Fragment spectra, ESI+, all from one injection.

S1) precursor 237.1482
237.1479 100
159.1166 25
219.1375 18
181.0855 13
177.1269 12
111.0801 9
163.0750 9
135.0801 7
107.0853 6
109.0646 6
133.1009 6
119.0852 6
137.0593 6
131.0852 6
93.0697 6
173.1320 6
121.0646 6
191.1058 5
Level 3: related to the [M+H-2H2O]+ ion of Dihydroartemisinin, CC1CCC2C(C)C(O)OC3OC4(C)CCC1C32OO4, with -C (-12.0000 Da). 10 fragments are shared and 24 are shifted. That gives C14H21O3+. The link is tentative. RT = 6.5 min.
Peak assignments: 93.0697 C7H9+; 107.0853 C8H11+; 109.0646 C7H9O+; 111.0801 C7H11O+; 119.0852 C9H11+; 121.0646 C8H9O+; 131.0852 C10H11+; 135.0801 C9H11O+; 137.0593 C8H9O2+; 159.1166 C12H15+; 173.1320 C13H17+; 177.1269 C12H17O+; 191.1058 C12H15O2+; 219.1375 C14H19O2+; 237.1479 precursor

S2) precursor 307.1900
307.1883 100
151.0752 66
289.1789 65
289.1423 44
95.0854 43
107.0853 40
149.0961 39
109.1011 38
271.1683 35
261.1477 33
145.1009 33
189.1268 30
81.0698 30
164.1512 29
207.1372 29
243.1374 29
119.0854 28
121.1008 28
The ion is C18H27O4+. Estimated probability 0.99. RT = 6.5 min.
Peak assignments: 81.0698 C6H9+; 95.0854 C7H11+; 107.0853 C8H11+; 109.1011 C8H13+; 119.0854 C9H11+; 149.0961 C10H13O+; 151.0752 C9H11O2+; 189.1268 C13H17O+; 207.1372 C13H19O2+; 243.1374 C16H19O2+; 261.1477 C16H21O3+; 271.1683 C18H23O2+; 289.1789 C18H25O3+; 307.1883 precursor

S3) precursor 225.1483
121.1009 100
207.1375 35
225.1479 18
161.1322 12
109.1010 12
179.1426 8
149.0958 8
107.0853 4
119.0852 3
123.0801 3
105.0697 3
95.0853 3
C13H21O3+; most likely C13H20O3 as [M+H]+. No structure assigned. Estimated probability 0.94. RT = 6.5 min.
Peak assignments: 107.0853 C8H11+; 109.1010 C8H13+; 149.0958 C10H13O+; 161.1322 C12H17+; 179.1426 C12H19O+; 207.1375 C13H19O2+; 225.1479 precursor

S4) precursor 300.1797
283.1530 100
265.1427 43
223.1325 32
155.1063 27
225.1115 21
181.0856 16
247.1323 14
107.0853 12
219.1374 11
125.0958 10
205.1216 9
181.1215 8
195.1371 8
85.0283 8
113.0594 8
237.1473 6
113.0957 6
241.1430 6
C15H26NO5+; most likely C15H22O5 as [M+NH4]+. No structure assigned. Estimated probability 0.97. RT = 6.5 min.
Peak assignments: 85.0283 C4H5O2+; 107.0853 C8H11+; 113.0594 C6H9O2+; 113.0957 C7H13O+; 125.0958 C8H13O+; 155.1063 C9H15O2+; 181.0856 C10H13O3+; 181.1215 C11H17O2+; 195.1371 C12H19O2+; 205.1216 C13H17O2+; 219.1374 C14H19O2+; 223.1325 C13H19O3+; 225.1115 C12H17O4+; 237.1473 C14H21O3+; 241.1430 C13H21O4+; 247.1323 C15H19O3+; 265.1427 C15H21O4+; 283.1530 C15H23O5+

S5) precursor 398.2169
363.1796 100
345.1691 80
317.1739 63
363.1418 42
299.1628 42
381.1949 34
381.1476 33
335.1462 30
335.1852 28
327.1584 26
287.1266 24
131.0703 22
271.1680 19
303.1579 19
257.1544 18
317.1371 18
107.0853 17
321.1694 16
C20H32NO7+; most likely C20H28O7 as [M+NH4]+. No structure assigned. Estimated probability 0.96. RT = 6.6 min.
Peak assignments: 107.0853 C8H11+; 131.0703 C6H11O3+; 271.1680 C18H23O2+; 287.1266 C17H19O4+; 299.1628 C19H23O3+; 303.1579 C18H23O4+; 317.1371 C18H21O5+; 317.1739 C19H25O4+; 321.1694 C18H25O5+; 327.1584 C20H23O4+; 335.1852 C19H27O5+; 345.1691 C20H25O5+; 363.1796 C20H27O6+

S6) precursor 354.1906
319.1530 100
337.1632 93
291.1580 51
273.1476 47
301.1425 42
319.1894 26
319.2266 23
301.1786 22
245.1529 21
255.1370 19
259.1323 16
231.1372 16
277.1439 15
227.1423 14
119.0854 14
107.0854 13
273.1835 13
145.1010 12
C18H28NO6+; most likely C18H24O6 as [M+NH4]+. No structure assigned. Estimated probability 0.96. RT = 6.6 min.
Peak assignments: 107.0854 C8H11+; 119.0854 C9H11+; 227.1423 C16H19O+; 231.1372 C15H19O2+; 245.1529 C16H21O2+; 255.1370 C17H19O2+; 259.1323 C16H19O3+; 273.1476 C17H21O3+; 277.1439 C16H21O4+; 291.1580 C17H23O4+; 301.1425 C18H21O4+; 319.1530 C18H23O5+; 337.1632 C18H25O6+

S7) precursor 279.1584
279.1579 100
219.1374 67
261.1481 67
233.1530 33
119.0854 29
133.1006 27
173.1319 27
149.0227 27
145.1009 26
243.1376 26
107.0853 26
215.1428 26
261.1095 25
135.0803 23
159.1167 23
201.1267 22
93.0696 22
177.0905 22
C16H23O4+; most likely C16H22O4 as [M+H]+. No structure assigned. Estimated probability 0.88. RT = 6.6 min.
Peak assignments: 93.0696 C7H9+; 107.0853 C8H11+; 119.0854 C9H11+; 135.0803 C9H11O+; 149.0227 C8H5O3+; 159.1167 C12H15+; 173.1319 C13H17+; 177.0905 C11H13O2+; 201.1267 C14H17O+; 215.1428 C15H19O+; 219.1374 C14H19O2+; 233.1530 C15H21O2+; 243.1376 C16H19O2+; 261.1481 C16H21O3+; 279.1579 precursor

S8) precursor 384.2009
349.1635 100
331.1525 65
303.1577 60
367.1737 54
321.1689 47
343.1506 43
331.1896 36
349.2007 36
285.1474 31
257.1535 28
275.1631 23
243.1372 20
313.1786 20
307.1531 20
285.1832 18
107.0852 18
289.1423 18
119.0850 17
C19H30NO7+; most likely C19H26O7 as [M+NH4]+. No structure assigned. Estimated probability 0.96. RT = 6.6 min.
Peak assignments: 107.0852 C8H11+; 119.0850 C9H11+; 243.1372 C16H19O2+; 257.1535 C17H21O2+; 275.1631 C17H23O3+; 285.1474 C18H21O3+; 289.1423 C17H21O4+; 303.1577 C18H23O4+; 307.1531 C17H23O5+; 321.1689 C18H25O5+; 331.1525 C19H23O5+; 349.1635 C19H25O6+; 367.1737 C19H27O7+
